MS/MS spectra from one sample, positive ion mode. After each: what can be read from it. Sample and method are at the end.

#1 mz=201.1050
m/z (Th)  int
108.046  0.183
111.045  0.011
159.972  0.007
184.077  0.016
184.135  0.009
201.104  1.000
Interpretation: [M+H]+ of C12H12N2O: 4,4`-Oxydianiline, Nc1ccc(Oc2ccc(N)cc2)cc1. Estimated probability 0.93. Elutes at 80 s.
Annotated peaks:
  201.104: C12H13N2O+ (precursor)
  184.077: C12H10NO+ (loss of NH3)
  108.046: C6H6NO+ (*Oc1ccc(N)cc1)
Candidates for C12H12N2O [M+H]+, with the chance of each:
  0.93 4,4`-Oxydianiline, Nc1ccc(Oc2ccc(N)cc2)cc1
  0.07 not listed

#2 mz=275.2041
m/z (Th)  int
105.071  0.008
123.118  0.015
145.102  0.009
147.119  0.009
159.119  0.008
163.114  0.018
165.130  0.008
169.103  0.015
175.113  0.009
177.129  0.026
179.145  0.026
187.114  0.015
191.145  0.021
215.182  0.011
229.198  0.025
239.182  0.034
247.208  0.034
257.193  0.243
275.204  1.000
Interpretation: Composition C18H27O2+; not identified further. Estimated probability 0.99. Elutes at 186 s.
Annotated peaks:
  275.204: C18H27O2+ (precursor)
  257.193: C18H25O+ (loss of H2O)
  247.208: C17H27O+ (loss of CO)
  239.182: C18H23+ (loss of 2 H2O)
  229.198: C17H25+ (loss of CH2O2)
  215.182: C16H23+ (loss of C2H4O2)
  191.145: C13H19O+ (loss of C5H8O)
  187.114: C13H15O+ (loss of C5H12O)
  179.145: C12H19O+ (loss of C6H8O)
  177.129: C12H17O+ (loss of C6H10O)
  163.114: C11H15O+
  123.118: C9H15+

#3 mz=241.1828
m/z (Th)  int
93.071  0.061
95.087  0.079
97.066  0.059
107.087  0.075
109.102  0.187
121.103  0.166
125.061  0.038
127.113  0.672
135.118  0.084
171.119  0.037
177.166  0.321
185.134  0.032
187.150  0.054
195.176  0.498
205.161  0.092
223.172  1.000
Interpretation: C14H25O3+; most likely C14H24O3 as [M+H]+. No structure assigned. Estimated probability 0.81. Elutes at 397 s.
Annotated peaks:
  223.172: C14H23O2+ (loss of H2O)
  205.161: C14H21O+ (loss of 2 H2O)
  195.176: C13H23O+ (loss of CH2O2)
  187.150: C14H19+ (loss of 3 H2O)
  177.166: C13H21+ (loss of CH2O2 + H2O)
  135.118: C10H15+
  127.113: C8H15O+
  121.103: C9H13+
  109.102: C8H13+
  107.087: C8H11+
  97.066: C6H9O+
  95.087: C7H11+
  93.071: C7H9+

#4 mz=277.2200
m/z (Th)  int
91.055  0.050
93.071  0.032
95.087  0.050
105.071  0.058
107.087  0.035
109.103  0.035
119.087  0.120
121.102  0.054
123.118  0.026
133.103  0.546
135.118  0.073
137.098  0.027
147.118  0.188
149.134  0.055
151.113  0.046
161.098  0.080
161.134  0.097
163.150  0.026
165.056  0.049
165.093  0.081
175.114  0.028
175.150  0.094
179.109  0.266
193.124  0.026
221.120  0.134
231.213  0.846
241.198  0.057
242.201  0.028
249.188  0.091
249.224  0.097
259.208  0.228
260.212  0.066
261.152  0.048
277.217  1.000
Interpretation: Tentative composition C18H29O2+. Estimated probability 0.80. Elutes at 455 s.
Annotated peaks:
  277.217: C18H29O2+ (precursor)
  259.208: C18H27O+ (loss of H2O)
  249.224: C17H29O+ (loss of CO)
  249.188: C16H25O2+ (loss of C2H4)
  241.198: C18H25+ (loss of 2 H2O)
  231.213: C17H27+ (loss of CH2O2)
  179.109: C11H15O2+ (loss of C7H14)
  175.150: C13H19+
  165.093: C10H13O2+
  161.134: C12H17+
  161.098: C11H13O+
  151.113: C10H15O+
  149.134: C11H17+
  147.118: C11H15+
  135.118: C10H15+
  133.103: C10H13+
  121.102: C9H13+
  119.087: C9H11+
  109.103: C8H13+
  107.087: C8H11+
  105.071: C8H9+
  95.087: C7H11+
  91.055: C7H7+

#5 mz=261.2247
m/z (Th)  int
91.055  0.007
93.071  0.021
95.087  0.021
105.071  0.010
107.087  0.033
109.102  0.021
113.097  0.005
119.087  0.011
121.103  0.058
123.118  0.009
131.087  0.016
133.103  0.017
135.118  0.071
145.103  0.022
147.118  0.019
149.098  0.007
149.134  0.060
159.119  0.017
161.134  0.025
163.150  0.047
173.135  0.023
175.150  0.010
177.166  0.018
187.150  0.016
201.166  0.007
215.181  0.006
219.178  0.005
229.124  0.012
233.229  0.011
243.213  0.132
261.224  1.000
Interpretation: Composition C18H29O+; not identified further. Estimated probability 1.00. Elutes at 542 s.
Annotated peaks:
  261.224: C18H29O+ (precursor)
  243.213: C18H27+ (loss of H2O)
  233.229: C17H29+ (loss of CO)
  215.181: C16H23+ (loss of C2H6O)
  201.166: C15H21+ (loss of C3H8O)
  187.150: C14H19+ (loss of C4H10O)
  177.166: C13H21+ (loss of C5H8O)
  175.150: C13H19+ (loss of C5H10O)
  173.135: C13H17+ (loss of C5H12O)
  163.150: C12H19+ (loss of C6H10O)
  161.134: C12H17+
  159.119: C12H15+
  149.134: C11H17+
  149.098: C10H13O+
  147.118: C11H15+
  145.103: C11H13+
  135.118: C10H15+
  133.103: C10H13+
  131.087: C10H11+
  123.118: C9H15+
  121.103: C9H13+
  119.087: C9H11+
  113.097: C7H13O+
  109.102: C8H13+
  107.087: C8H11+
  105.071: C8H9+
  95.087: C7H11+
  93.071: C7H9+
  91.055: C7H7+

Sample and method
Species: Mus musculus
Mass spectrometer: LTQ Orbitrap Velos
Preparation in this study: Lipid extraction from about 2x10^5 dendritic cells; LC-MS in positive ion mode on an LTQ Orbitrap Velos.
Material: dendritic cells
Time: 12 h
Method: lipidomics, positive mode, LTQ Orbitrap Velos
Treatment: West Nile virus wild type (WNV-NY)
Data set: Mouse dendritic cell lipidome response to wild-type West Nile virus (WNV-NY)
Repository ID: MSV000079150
